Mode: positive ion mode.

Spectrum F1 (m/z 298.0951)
Intense [25-100%]: 136.062 [C5H6N5+] | Moderate [5-25%]: 84.081,116.071,70.065,137.066,86.097,61.011 [C2H5S+] | Faint [0-5%]: 298.095 [C11H16N5O3S+ (precursor)],122.071,183.113
Identity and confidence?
Level 3: C11H15N5O3S | [M+H]+ | 5'-methylthioadenosine or isomer | CSCC1OC(n2cnc3c(N)ncnc32)C(O)C1O. Retention 1.0 min.

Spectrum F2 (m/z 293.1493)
Intense [25-100%]: 293.149 [C15H21N2O4+ (precursor)],84.081 [C5H10N+],86.097 [C5H12N+] | Moderate [5-25%]: 70.065 [C4H8N+],163.087 [C9H11N2O+],207.112 [C11H15N2O2+],130.086 [C6H12NO2+],120.081 [C8H10N+],164.143 [C11H18N+],72.081 [C4H10N+]
Annotation?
Tentative composition C15H21N2O4+. Estimated probability 0.54. Retention 1.4 min.

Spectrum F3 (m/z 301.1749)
Intense [25-100%]: 142.086 [C7H12NO2+],116.071 [C5H10NO2+],84.081 [C5H10N+],86.096 [C5H12N+],70.065 [C4H8N+],301.178 [C14H25N2O5+ (precursor)],114.066,72.081 [C4H10N+] | Moderate [5-25%]: 158.118 [C8H16NO2+],129.102 [C6H13N2O+]
What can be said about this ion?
C14H25N2O5+; most likely C14H24N2O5 as [M+H]+. No structure assigned. Class: Carboxylic acids and derivatives. Estimated probability 0.91. Retention 1.0 min.

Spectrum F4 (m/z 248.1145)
Intense [25-100%]: 248.114 [C11H14N5O2+ (precursor)] | Moderate [5-25%]: 70.065 [C4H8N+],230.104 [C11H12N5O+],112.087 [C5H10N3+],86.097 | Faint [0-5%]: 84.081 [C5H10N+],217.096 [C10H11N5O+•],201.123,215.080 [C10H9N5O+•],116.070 [C5H10NO2+]
Annotation?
Level 4: C11H13N5O2 | [M+H]+. Retention 0.9 min.

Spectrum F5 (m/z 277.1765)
Intense [25-100%]: 118.086 [C5H12NO2+],100.076 [C5H10NO+],84.081 [C5H10N+],277.178 [C12H25N2O5+ (precursor)],214.107 [C10H16NO4+] | Moderate [5-25%]: 72.081 [C4H10N+],130.086 [C6H12NO2+],231.112,70.065 [C4H8N+],190.123
Identity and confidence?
C12H25N2O5+; most likely C12H24N2O5 as [M+H]+. No structure assigned. Estimated probability 0.97. Retention 0.8 min.

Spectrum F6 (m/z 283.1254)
Intense [25-100%]: 166.050 [C8H8NO3+],168.113,84.081 [C5H10N+],114.066,70.065 [C4H8N+],86.097 [C5H12N+],239.149 | Moderate [5-25%]: 87.044 [C4H7O2+],116.070 [C5H10NO2+],89.060 [C4H9O2+]
Which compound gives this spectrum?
The ion is C11H20N2NaO5+. Another ion of the same compound would help confirm this. Estimated probability 0.91. Retention 1.1 min.

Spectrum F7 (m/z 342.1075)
Intense [25-100%]: 342.109 [C17H16N3O5+ (precursor)],110.071 [C5H8N3+],296.102 [C16H14N3O3+],187.039 [C11H7O3+],84.081 [C5H10N+],156.077 [C6H10N3O2+],178.072 | Moderate [5-25%]: 70.066 [C4H8N+],95.060 [C5H7N2+],86.097
Which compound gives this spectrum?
C17H16N3O5+; most likely C17H15N3O5 as [M+H]+. No structure assigned. Estimated probability 0.73. Retention 1.5 min.

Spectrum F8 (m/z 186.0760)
Intense [25-100%]: 140.071 [C7H10NO2+],168.065 [C8H10NO3+],69.070 [C5H9+] | Moderate [5-25%]: 126.091,126.055 [C6H8NO2+],130.099,86.096 [C5H12N+],112.076 [C6H10NO+],163.940,70.065 [C4H8N+]
What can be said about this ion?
C8H12NO4+; most likely C8H11NO4 as [M+H]+. No structure assigned. Estimated probability 0.85. Retention 0.8 min.

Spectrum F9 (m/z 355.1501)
Intense [25-100%]: 152.071 [C8H10NO2+],170.081 [C8H12NO3+],150.055 [C8H8NO2+] | Moderate [5-25%]: 84.081 [C5H10N+],70.065 [C4H8N+],122.060 [C7H8NO+],116.071 [C5H10NO2+],164.070 [C9H10NO2+],302.101 [C16H16NO5+],319.128 [C16H19N2O5+]
Best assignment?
C16H23N2O7+; most likely C16H22N2O7 as [M+H]+. No structure assigned. Estimated probability 0.81. Retention 0.8 min.

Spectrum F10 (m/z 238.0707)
Intense [25-100%]: 192.065 [C10H10NO3+],142.050 [C6H8NO3+],114.055 [C5H8NO2+] | Moderate [5-25%]: 221.129,120.081 [C8H10N+],166.086 [C9H12NO2+],89.060,84.081,84.044 [C4H6NO+],193.069
What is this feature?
The ion is C11H12NO5+. Estimated probability 1.00. Retention 1.0 min.

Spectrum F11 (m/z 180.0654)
Intense [25-100%]: 108.044 [C6H6NO+],152.071 [C8H10NO2+],134.060 [C8H8NO+],120.081 | Moderate [5-25%]: 106.065 [C7H8N+],180.066 [C9H10NO3+ (precursor)],109.048,80.050 [C5H6N+] | Faint [0-5%]: 79.054 [C6H7+],135.063
What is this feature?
The ion is C9H10NO3+. Estimated probability 0.99. Retention 1.4 min.

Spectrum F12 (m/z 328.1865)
Intense [25-100%]: 328.186 [C15H26N3O5+ (precursor)],282.181 [C14H24N3O3+],110.071 [C5H8N3+],84.081 [C5H10N+] | Moderate [5-25%]: 70.065 [C4H8N+],116.071 [C5H10NO2+],86.097 [C5H12N+],72.081 [C4H10N+],156.077 [C6H10N3O2+],95.061 [C5H7N2+]
What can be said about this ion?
C15H26N3O5+; most likely C15H25N3O5 as [M+H]+. No structure assigned. Estimated probability 0.86. Retention 1.3 min.
Ranked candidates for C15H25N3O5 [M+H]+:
- 11% O=C(CCCCCCC(O)CO)NC(Cc1cnc[nH]1)C(=O)O (in silico)
- 89% none of these

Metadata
Source: Mus musculus
Mass spectrometer: Q Exactive
Preparation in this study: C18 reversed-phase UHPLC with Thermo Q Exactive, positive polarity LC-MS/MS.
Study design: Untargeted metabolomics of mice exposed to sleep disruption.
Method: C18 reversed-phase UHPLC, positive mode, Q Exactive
Treatment: sleep disruption (group not specified)
Strain: C57BL/6N
Study: ONR MouseStudy
